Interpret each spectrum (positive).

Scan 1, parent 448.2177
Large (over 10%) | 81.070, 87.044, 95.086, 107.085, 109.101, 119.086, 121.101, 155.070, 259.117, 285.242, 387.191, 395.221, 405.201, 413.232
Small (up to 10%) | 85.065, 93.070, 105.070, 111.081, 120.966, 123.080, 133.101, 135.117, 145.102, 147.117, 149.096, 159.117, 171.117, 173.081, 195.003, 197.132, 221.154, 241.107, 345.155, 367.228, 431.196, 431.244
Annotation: Likely formula C20H30O10 ([M+NH4]+, ion C20H34NO10+). Retention 9.7 min.
Peaks:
81.070 = C6H9+
85.065 = C5H9O+
87.044 = C4H7O2+
93.070 = C7H9+
95.086 = C7H11+
105.070 = C8H9+
107.085 = C8H11+
109.101 = C8H13+
111.081 = C7H11O+
119.086 = C9H11+
121.101 = C9H13+
123.080 = C8H11O+
133.101 = C10H13+
135.117 = C10H15+
145.102 = C11H13+
147.117 = C11H15+
149.096 = C10H13O+
155.070 = C8H11O3+
159.117 = C12H15+
171.117 = C13H15+
173.081 = C8H13O4+
197.132 = C15H17+
221.154 = C14H21O2+
241.107 = C12H17O5+
259.117 = C12H19O6+ loss of C8H15NO4
285.242 = C17H33O3+ loss of C3HNO7
345.155 = C16H25O8+ loss of C4H9NO2
Possible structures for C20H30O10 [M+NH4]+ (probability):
44% CC1CC(=O)OC(C)CC(=O)OC(C)CC(=O)OC(C)CC(=O)OC(C)CC(=O)O1
56% other

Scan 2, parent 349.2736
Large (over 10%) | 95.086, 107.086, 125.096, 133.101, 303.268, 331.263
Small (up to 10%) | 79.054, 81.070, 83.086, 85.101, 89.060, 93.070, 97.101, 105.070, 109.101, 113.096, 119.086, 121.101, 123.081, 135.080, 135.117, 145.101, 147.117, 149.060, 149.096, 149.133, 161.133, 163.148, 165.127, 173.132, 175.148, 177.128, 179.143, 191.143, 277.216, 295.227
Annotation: Ion formula C22H37O3+; adduct and structure open. Retention 10.2 min.
Peaks:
81.070 = C6H9+
83.086 = C6H11+
93.070 = C7H9+
95.086 = C7H11+
97.101 = C7H13+
105.070 = C8H9+
107.086 = C8H11+
109.101 = C8H13+
113.096 = C7H13O+
119.086 = C9H11+
121.101 = C9H13+
123.081 = C8H11O+
125.096 = C8H13O+
133.101 = C10H13+
135.080 = C9H11O+
135.117 = C10H15+
145.101 = C11H13+
147.117 = C11H15+
149.096 = C10H13O+
161.133 = C12H17+ loss of C10H20O3
165.127 = C11H17O+ loss of C11H20O2
175.148 = C13H19+ loss of C9H18O3
179.143 = C12H19O+ loss of C10H18O2
191.143 = C13H19O+ loss of C9H18O2
277.216 = C18H29O2+ loss of C4H8O
303.268 = C21H35O+ loss of CH2O2
331.263 = C22H35O2+ loss of H2O
Possible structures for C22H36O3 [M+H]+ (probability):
6% CC=Cc1oc(CCCCCCCCCCCCC(=O)O)c(C)c1C (in silico)
6% CCCC=Cc1oc(CCCCCCCCCCC(=O)O)c(C)c1C
88% other

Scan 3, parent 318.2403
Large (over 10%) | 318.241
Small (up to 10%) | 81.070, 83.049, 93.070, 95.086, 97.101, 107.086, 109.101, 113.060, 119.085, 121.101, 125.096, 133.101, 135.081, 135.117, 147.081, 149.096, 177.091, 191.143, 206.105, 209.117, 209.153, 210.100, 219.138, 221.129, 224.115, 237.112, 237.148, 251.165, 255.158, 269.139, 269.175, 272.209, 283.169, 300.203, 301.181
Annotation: Ion formula C18H33NNaO2+; adduct and structure open. Another ion of the same compound would help confirm this. Retention 10.2 min.
Peaks:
81.070 = C6H9+
83.049 = C5H7O+
93.070 = C7H9+
95.086 = C7H11+
97.101 = C7H13+
107.086 = C8H11+
109.101 = C8H13+
113.060 = C6H9O2+
119.085 = C9H11+ loss of C9H22NNaO2
121.101 = C9H13+ loss of C9H20NNaO2
125.096 = C8H13O+ loss of C10H20NNaO
133.101 = C10H13+ loss of C8H20NNaO2
135.081 = C9H11O+ loss of C9H22NNaO
135.117 = C10H15+ loss of C8H18NNaO2
147.081 = C10H11O+ loss of C8H22NNaO
149.096 = C10H13O+ loss of C8H20NNaO
191.143 = C13H19O+ loss of C5H14NNaO
209.153 = C13H21O2+ loss of C5H12NNa
318.241 = C18H33NNaO2+ (precursor)

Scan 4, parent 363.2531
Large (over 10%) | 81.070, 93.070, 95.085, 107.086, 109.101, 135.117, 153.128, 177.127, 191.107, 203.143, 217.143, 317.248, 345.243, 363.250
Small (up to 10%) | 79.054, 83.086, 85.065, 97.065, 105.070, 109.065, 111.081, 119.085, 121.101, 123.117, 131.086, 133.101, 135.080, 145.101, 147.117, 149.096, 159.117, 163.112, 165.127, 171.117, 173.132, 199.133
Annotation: Level 3: related to the [M+H]+ ion of 6-Oxocativic acid, CC1=CC(=O)C2C(C)(C)CCCC2(C)C1CCC(C)CC(=O)O, with +C2H2O (+42.0106 Da). (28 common, 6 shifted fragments) Likely C22H34O4, observed as [M+H]+. The scaffold is a hypothesis. Retention 10.3 min.
Peaks:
79.054 = C6H7+
81.070 = C6H9+
83.086 = C6H11+
93.070 = C7H9+
95.085 = C7H11+
97.065 = C6H9O+
105.070 = C8H9+
107.086 = C8H11+
109.065 = C7H9O+
109.101 = C8H13+
119.085 = C9H11+
121.101 = C9H13+
123.117 = C9H15+
131.086 = C10H11+
133.101 = C10H13+
135.080 = C9H11O+
135.117 = C10H15+
145.101 = C11H13+
147.117 = C11H15+
149.096 = C10H13O+
153.128 = C10H17O+
159.117 = C12H15+
163.112 = C11H15O+
165.127 = C11H17O+ loss of C11H18O3
173.132 = C13H17+ loss of C9H18O4
177.127 = C12H17O+ loss of C10H18O3
191.107 = C12H15O2+ loss of C10H20O2
203.143 = C14H19O+ loss of C8H16O3
317.248 = C21H33O2+ loss of CH2O2
345.243 = C22H33O3+ loss of H2O
363.250 = C22H35O4+ (precursor)

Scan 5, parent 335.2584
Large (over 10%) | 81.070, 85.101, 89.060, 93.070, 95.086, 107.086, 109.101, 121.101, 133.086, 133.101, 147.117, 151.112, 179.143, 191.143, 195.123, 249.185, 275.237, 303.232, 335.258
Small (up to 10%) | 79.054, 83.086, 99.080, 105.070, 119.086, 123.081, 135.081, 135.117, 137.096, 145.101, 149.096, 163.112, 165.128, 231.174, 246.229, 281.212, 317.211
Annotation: Ion formula C21H35O3+; adduct and structure open. Retention 10.4 min.
Peaks:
79.054 = C6H7+
81.070 = C6H9+
83.086 = C6H11+
85.101 = C6H13+
93.070 = C7H9+
95.086 = C7H11+
99.080 = C6H11O+
105.070 = C8H9+
107.086 = C8H11+
109.101 = C8H13+
119.086 = C9H11+
121.101 = C9H13+
123.081 = C8H11O+
133.101 = C10H13+
135.081 = C9H11O+
135.117 = C10H15+
137.096 = C9H13O+ loss of C12H22O2
145.101 = C11H13+ loss of C10H22O3
147.117 = C11H15+ loss of C10H20O3
149.096 = C10H13O+ loss of C11H22O2
151.112 = C10H15O+ loss of C11H20O2
163.112 = C11H15O+ loss of C10H20O2
165.128 = C11H17O+ loss of C10H18O2
179.143 = C12H19O+ loss of C9H16O2
191.143 = C13H19O+ loss of C8H16O2
231.174 = C16H23O+ loss of C5H12O2
249.185 = C16H25O2+ loss of C5H10O
275.237 = C19H31O+ loss of C2H4O2
281.212 = C17H29O3+ loss of C4H6
303.232 = C20H31O2+ loss of CH4O
335.258 = C21H35O3+ (precursor)

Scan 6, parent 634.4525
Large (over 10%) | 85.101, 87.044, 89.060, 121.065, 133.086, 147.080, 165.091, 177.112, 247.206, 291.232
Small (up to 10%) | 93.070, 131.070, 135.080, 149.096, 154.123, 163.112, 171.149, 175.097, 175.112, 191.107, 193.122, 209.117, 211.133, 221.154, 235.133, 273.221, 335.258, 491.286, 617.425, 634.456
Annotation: Ion formula C33H64NO10+; adduct and structure open. Retention 10.8 min.
Peaks:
85.101 = C6H13+
87.044 = C4H7O2+
89.060 = C4H9O2+
93.070 = C7H9+
121.065 = C8H9O+
131.070 = C6H11O3+
133.086 = C6H13O3+
135.080 = C9H11O+
147.080 = C10H11O+
149.096 = C10H13O+
154.123 = C9H16NO+
163.112 = C11H15O+
165.091 = C10H13O2+
177.112 = C8H17O4+
209.117 = C12H17O3+
247.206 = C17H27O+
291.232 = C19H31O2+
335.258 = C21H35O3+
617.425 = C33H61O10+ loss of NH3
634.456 = C33H64NO10+ (precursor)

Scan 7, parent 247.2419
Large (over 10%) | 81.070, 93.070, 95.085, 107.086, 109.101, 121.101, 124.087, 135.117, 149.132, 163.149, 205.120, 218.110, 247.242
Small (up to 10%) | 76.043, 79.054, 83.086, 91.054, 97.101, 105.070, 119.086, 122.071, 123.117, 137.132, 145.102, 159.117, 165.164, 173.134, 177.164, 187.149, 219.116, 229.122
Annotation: Ion formula C18H31+; adduct and structure open. Possibly formed in the source. Retention 11.3 min.
Peaks:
79.054 = C6H7+ loss of C12H24
81.070 = C6H9+ loss of C12H22
83.086 = C6H11+ loss of C12H20
91.054 = C7H7+ loss of C11H24
93.070 = C7H9+ loss of C11H22
95.085 = C7H11+ loss of C11H20
97.101 = C7H13+ loss of C11H18
105.070 = C8H9+ loss of C10H22
107.086 = C8H11+ loss of C10H20
109.101 = C8H13+ loss of C10H18
119.086 = C9H11+ loss of C9H20
121.101 = C9H13+ loss of C9H18
123.117 = C9H15+ loss of C9H16
135.117 = C10H15+ loss of C8H16
137.132 = C10H17+ loss of C8H14
149.132 = C11H17+ loss of C7H14
163.149 = C12H19+ loss of C6H12
165.164 = C12H21+ loss of C6H10
177.164 = C13H21+ loss of C5H10
247.242 = C18H31+ (precursor)

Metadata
Source given for the study: environmental samples
Mass spectrometer: Q Exactive
Study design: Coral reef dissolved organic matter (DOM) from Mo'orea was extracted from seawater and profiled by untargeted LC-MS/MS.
Sample: setting: coral reef, Mo'orea; material: seawater DOM (PPL extract); method: Q Exactive LC-MS/MS, PPL extract
Title: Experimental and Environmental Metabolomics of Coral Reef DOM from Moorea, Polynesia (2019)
